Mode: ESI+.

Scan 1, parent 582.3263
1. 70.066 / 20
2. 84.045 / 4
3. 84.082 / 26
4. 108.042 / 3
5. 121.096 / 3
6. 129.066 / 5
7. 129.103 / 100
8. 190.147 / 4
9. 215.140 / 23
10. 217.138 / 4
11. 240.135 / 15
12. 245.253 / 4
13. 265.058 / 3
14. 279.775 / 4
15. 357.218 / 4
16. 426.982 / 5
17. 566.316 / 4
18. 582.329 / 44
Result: Likely formula C26H43N7O8 ([M+H]+, ion C26H44N7O8+). Estimated probability 0.91. Retention 3.9 min.
Peaks:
  70.066 = C4H8N+
  84.045 = C4H6NO+
  84.082 = C5H10N+
  129.066 = C5H9N2O2+
  129.103 = C6H13N2O+
  215.140 = C10H19N2O3+
  240.135 = C11H18N3O3+
  582.329 = C26H44N7O8+ (precursor)
Chance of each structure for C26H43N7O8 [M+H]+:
  CC(C)C(NC(=O)C1CCCN1C(=O)C(CCCCN)NC(=O)C(CCC(N)=O)NC(=O)C1CCC(=O)N1)C(=O)O (in silico): 0.21
  not listed: 0.79

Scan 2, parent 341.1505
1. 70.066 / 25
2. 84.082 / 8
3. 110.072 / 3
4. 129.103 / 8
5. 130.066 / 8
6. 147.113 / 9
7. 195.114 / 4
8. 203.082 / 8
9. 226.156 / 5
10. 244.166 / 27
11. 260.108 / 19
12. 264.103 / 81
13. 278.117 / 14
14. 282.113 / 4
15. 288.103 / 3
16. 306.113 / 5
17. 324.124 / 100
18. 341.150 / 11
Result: Formula only (level 4): C19H20N2O4, [M+H]+. Retention 3.9 min.
Peaks:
  70.066 = C4H8N+
  84.082 = C5H10N+
  129.103 = C6H13N2O+
  130.066 = C9H8N+
  203.082 = C11H11N2O2+ loss of C8H10O2
  260.108 = C18H14NO+ loss of CH7NO3
  264.103 = C17H14NO2+ loss of C2H7NO2
  306.113 = C19H16NO3+ loss of H2O + NH3
  324.124 = C19H18NO4+ loss of NH3
  341.150 = C19H21N2O4+ (precursor)

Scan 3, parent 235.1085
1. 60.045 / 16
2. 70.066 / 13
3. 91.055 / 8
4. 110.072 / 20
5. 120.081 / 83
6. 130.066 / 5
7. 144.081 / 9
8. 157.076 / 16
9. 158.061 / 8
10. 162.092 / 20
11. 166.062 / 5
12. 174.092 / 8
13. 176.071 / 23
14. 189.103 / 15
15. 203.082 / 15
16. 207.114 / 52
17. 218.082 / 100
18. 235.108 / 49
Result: Likely formula C12H14N2O3 ([M+H]+, ion C12H15N2O3+). Class: Carboxylic acids and derivatives. Estimated probability 0.73. Retention 3.9 min.
Peaks:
  60.045 = C2H6NO+ loss of C10H9NO2
  70.066 = C4H8N+ loss of C8H7NO3
  91.055 = C7H7+ loss of C5H8N2O3
  120.081 = C8H10N+ loss of C4H5NO3
  130.066 = C9H8N+ loss of C3H7NO3
  144.081 = C10H10N+ loss of C2H5NO3
  157.076 = C10H9N2+ loss of C2H6O3
  158.061 = C10H8NO+ loss of C2H7NO2
  162.092 = C10H12NO+ loss of C2H3NO2
  174.092 = C11H12NO+ loss of CH3NO2
  176.071 = C10H10NO2+ loss of C2H5NO
  189.103 = C11H13N2O+ loss of CH2O2
  203.082 = C11H11N2O2+ loss of CH4O
  207.114 = C11H15N2O2+ loss of CO
  218.082 = C12H12NO3+ loss of NH3
  235.108 = C12H15N2O3+ (precursor)
Chance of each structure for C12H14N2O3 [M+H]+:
  CYCLO(-PHE-SER), O=C1NC(Cc2ccccc2)C(=O)NC1CO: 0.26
  not listed: 0.74

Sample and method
Sample origin: Rahnella aquatilis
Instrument: Q Exactive
Preparation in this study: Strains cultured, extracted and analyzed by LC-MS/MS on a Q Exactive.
Sample metadata: strain: DSM 4594
Data set: Tiny Earth JGI strains Batch 1
MassIVE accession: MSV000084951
